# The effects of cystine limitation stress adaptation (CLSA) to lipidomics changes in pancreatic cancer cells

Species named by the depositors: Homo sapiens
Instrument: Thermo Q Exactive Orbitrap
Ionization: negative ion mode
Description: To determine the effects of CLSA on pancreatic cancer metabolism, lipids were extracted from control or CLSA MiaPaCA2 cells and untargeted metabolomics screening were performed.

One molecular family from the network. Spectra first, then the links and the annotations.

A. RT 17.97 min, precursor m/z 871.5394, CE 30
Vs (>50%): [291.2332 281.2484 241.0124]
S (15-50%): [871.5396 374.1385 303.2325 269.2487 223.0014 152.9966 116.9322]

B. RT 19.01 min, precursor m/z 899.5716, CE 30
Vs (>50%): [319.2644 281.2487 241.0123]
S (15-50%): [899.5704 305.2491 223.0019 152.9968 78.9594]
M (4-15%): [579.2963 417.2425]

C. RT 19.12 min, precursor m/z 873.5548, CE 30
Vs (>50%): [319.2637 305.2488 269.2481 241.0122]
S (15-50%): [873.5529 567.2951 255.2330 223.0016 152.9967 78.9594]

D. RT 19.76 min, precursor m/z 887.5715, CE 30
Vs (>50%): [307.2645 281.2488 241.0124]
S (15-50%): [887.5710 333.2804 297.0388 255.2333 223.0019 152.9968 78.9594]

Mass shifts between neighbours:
B vs D: delta m/z 12.0001, +C
B vs C: delta m/z 26.0168, +C2H2
D vs A: delta m/z 16.0321, +CH4

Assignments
B: Ion C48H84O13P-, likely [M-H]- of C48H85O13P; structure open. Class: Glycerophospholipids.
D: Ion C47H84O13P-, likely [M-H]- of C47H85O13P; structure open. Class: Glycerophospholipids.
C: PI 37:3, C46H83O13P, [M-H]-; phosphatidylinositol by its class-specific fragments. Sum composition; the individual chains are not resolved.
A: Ion C46H80O13P-, likely [M-H]- of C46H81O13P; structure open. Class: Glycerophospholipids.
